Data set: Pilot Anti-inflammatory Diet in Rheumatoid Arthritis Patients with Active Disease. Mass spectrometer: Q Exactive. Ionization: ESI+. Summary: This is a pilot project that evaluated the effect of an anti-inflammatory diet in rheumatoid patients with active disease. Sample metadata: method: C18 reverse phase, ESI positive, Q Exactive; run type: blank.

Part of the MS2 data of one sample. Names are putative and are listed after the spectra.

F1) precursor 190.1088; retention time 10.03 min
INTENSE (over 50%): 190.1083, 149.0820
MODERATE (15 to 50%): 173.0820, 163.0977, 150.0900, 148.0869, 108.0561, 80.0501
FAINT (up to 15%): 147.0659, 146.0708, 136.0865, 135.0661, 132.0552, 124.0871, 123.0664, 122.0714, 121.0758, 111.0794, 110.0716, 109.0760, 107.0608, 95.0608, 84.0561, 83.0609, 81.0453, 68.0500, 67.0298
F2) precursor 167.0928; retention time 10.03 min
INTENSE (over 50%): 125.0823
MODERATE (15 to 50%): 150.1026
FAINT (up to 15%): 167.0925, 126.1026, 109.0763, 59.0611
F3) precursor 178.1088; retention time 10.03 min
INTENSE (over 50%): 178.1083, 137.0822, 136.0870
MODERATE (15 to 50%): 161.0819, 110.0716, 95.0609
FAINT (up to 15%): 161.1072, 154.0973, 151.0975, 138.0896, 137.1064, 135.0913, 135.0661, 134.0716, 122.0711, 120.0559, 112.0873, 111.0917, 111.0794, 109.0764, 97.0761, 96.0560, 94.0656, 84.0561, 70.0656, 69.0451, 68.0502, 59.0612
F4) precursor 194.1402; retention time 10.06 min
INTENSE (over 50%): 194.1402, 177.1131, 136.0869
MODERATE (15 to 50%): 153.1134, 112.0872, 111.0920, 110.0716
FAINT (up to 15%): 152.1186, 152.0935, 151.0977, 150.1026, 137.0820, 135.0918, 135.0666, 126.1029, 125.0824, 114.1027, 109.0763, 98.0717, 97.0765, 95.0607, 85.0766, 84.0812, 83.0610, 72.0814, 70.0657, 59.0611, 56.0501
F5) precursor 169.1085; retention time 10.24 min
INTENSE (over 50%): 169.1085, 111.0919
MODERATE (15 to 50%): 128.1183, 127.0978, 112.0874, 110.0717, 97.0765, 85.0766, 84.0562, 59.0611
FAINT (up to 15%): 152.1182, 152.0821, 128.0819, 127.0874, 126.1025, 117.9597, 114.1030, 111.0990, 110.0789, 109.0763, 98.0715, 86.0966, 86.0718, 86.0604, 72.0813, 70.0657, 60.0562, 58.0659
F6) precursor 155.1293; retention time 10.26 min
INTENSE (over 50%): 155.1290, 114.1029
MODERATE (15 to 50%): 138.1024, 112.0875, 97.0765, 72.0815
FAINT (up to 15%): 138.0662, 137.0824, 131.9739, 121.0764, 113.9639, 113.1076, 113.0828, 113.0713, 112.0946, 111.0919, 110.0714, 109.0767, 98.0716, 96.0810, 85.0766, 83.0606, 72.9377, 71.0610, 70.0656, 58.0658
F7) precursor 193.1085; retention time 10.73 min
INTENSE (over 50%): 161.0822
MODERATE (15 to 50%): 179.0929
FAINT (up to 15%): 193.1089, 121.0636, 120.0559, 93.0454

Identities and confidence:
F1 (190.1088): Composition C9H12N5+; not identified further. Confidence 0.99.
Annotated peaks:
m/z 190.1083 C9H12N5+ precursor
m/z 173.0820 C9H9N4+ (NH3 lost)
m/z 163.0977 C8H11N4+ (HCN lost)
m/z 150.0900 C7H10N4+•
m/z 149.0820 C7H9N4+ (C2H3N lost)
m/z 148.0869 C8H10N3+ (CH2N2 lost)
m/z 136.0865 C7H10N3+ (C2H2N2 lost)
m/z 132.0552 C7H6N3+ (C2H6N2 lost)
m/z 124.0871 C6H10N3+ (C3H2N2 lost)
m/z 123.0664 C5H7N4+ (C4H5N lost)
m/z 122.0714 C6H8N3+ (C3H4N2 lost)
m/z 110.0716 C5H8N3+ (C4H4N2 lost)
m/z 109.0760 C6H9N2+ (C3H3N3 lost)
m/z 108.0561 C5H6N3+ (C4H6N2 lost)
m/z 107.0608 C6H7N2+ (C3H5N3 lost)
m/z 95.0608 C5H7N2+ (C4H5N3 lost)
m/z 83.0609 C4H7N2+
m/z 81.0453 C4H5N2+
m/z 80.0501 C5H6N+
m/z 68.0500 C4H6N+
m/z 67.0298 C3H3N2+
F2 (167.0928): C7H11N4O+; most likely C7H10N4O as [M+H]+. No structure assigned. Likely class: Organonitrogen compounds. Confidence 0.93.
Possible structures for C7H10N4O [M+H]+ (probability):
CC(=O)Nc1nc(C)nc(C)n1 (in silico), p=0.06
CC(=O)Nc1nnc(C)c(C)n1 (in silico), p=0.05
N-[6-(methylamino)pyrimidin-4-yl]acetamide, CNc1cc(NC(C)=O)ncn1, p=0.04
something else, p=0.85
Annotated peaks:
m/z 167.0925 C7H11N4O+ precursor
m/z 125.0823 C5H9N4+ (C2H2O lost)
m/z 109.0763 C6H9N2+ (CH2N2O lost)
F3 (178.1088): Composition C8H12N5+; not identified further.
Annotated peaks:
m/z 178.1083 C8H12N5+ precursor
m/z 161.0819 C8H9N4+ (NH3 lost)
m/z 151.0975 C7H11N4+ (HCN lost)
m/z 137.0822 C6H9N4+ (C2H3N lost)
m/z 136.0870 C7H10N3+ (CH2N2 lost)
m/z 135.0661 C6H7N4+ (C2H5N lost)
m/z 134.0716 C7H8N3+ (CH4N2 lost)
m/z 120.0559 C6H6N3+ (C2H6N2 lost)
m/z 112.0873 C5H10N3+ (C3H2N2 lost)
m/z 110.0716 C5H8N3+ (C3H4N2 lost)
m/z 109.0764 C6H9N2+ (C2H3N3 lost)
m/z 96.0560 C4H6N3+ (C4H6N2 lost)
m/z 95.0609 C5H7N2+ (C3H5N3 lost)
m/z 94.0656 C6H8N+ (C2H4N4 lost)
m/z 84.0561 C3H6N3+ (C5H6N2 lost)
m/z 68.0502 C4H6N+
m/z 59.0612 C2H7N2+
F4 (194.1402): Composition C9H16N5+; not identified further. Confidence 1.00.
Annotated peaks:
m/z 194.1402 C9H16N5+ precursor
m/z 153.1134 C7H13N4+ (C2H3N lost)
m/z 152.1186 C8H14N3+ (CH2N2 lost)
m/z 152.0935 C6H10N5+ (C3H6 lost)
m/z 151.0977 C7H11N4+ (C2H5N lost)
m/z 150.1026 C8H12N3+ (CH4N2 lost)
m/z 137.0820 C6H9N4+ (C3H7N lost)
m/z 136.0869 C7H10N3+ (C2H6N2 lost)
m/z 135.0918 C8H11N2+ (CH5N3 lost)
m/z 135.0666 C6H7N4+ (C3H9N lost)
m/z 126.1029 C6H12N3+ (C3H4N2 lost)
m/z 125.0824 C5H9N4+ (C4H7N lost)
m/z 114.1027 C5H12N3+ (C4H4N2 lost)
m/z 112.0872 C5H10N3+ (C4H6N2 lost)
m/z 111.0920 C6H11N2+ (C3H5N3 lost)
m/z 110.0716 C5H8N3+ (C4H8N2 lost)
m/z 109.0763 C6H9N2+ (C3H7N3 lost)
m/z 98.0717 C4H8N3+ (C5H8N2 lost)
m/z 97.0765 C5H9N2+ (C4H7N3 lost)
m/z 95.0607 C5H7N2+ (C4H9N3 lost)
m/z 85.0766 C4H9N2+
m/z 84.0812 C5H10N+
m/z 83.0610 C4H7N2+
m/z 72.0814 C4H10N+
m/z 70.0657 C4H8N+
m/z 59.0611 C2H7N2+
m/z 56.0501 C3H6N+
F5 (169.1085): Composition C7H13N4O+; not identified further.
Annotated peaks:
m/z 169.1085 C7H13N4O+ precursor
m/z 152.0821 C7H10N3O+ (NH3 lost)
m/z 128.0819 C5H10N3O+ (C2H3N lost)
m/z 127.0978 C5H11N4+ (C2H2O lost)
m/z 127.0874 C6H11N2O+ (CH2N2 lost)
m/z 126.1025 C6H12N3+ (HNCO lost)
m/z 114.1030 C5H12N3+ (C2HNO lost)
m/z 112.0874 C5H10N3+ (C2H3NO lost)
m/z 111.0919 C6H11N2+ (CH2N2O lost)
m/z 110.0717 C5H8N3+ (C2H5NO lost)
m/z 109.0763 C6H9N2+ (CH4N2O lost)
m/z 98.0715 C4H8N3+ (C3H5NO lost)
m/z 97.0765 C5H9N2+ (C2H4N2O lost)
m/z 86.0966 C5H12N+ (C2HN3O lost)
m/z 86.0718 C3H8N3+ (C4H5NO lost)
m/z 85.0766 C4H9N2+ (C3H4N2O lost)
m/z 84.0562 C3H6N3+ (C4H7NO lost)
m/z 72.0813 C4H10N+ (C3H3N3O lost)
m/z 70.0657 C4H8N+ (C3H5N3O lost)
m/z 59.0611 C2H7N2+
m/z 58.0659 C3H8N+
F6 (155.1293): Composition C7H15N4+; not identified further. Confidence 0.92.
Annotated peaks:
m/z 155.1290 C7H15N4+ precursor
m/z 138.1024 C7H12N3+ (NH3 lost)
m/z 114.1029 C5H12N3+ (C2H3N lost)
m/z 113.1076 C6H13N2+ (CH2N2 lost)
m/z 113.0828 C4H9N4+ (C3H6 lost)
m/z 112.0875 C5H10N3+ (C2H5N lost)
m/z 111.0919 C6H11N2+ (CH4N2 lost)
m/z 110.0714 C5H8N3+ (C2H7N lost)
m/z 109.0767 C6H9N2+ (CH6N2 lost)
m/z 98.0716 C4H8N3+ (C3H7N lost)
m/z 97.0765 C5H9N2+ (C2H6N2 lost)
m/z 85.0766 C4H9N2+ (C3H6N2 lost)
m/z 72.0815 C4H10N+ (C3H5N3 lost)
m/z 71.0610 C3H7N2+ (C4H8N2 lost)
m/z 70.0656 C4H8N+ (C3H7N3 lost)
m/z 58.0658 C3H8N+ (C4H7N3 lost)
F7 (193.1085): C9H13N4O+; most likely C9H12N4O as [M+H]+. No structure assigned. Confidence 0.91.
Annotated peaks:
m/z 193.1089 C9H13N4O+ precursor
m/z 179.0929 C8H11N4O+ (CH2 lost)
m/z 161.0822 C8H9N4+ (CH4O lost)
m/z 120.0559 C6H6N3+ (C3H7NO lost)
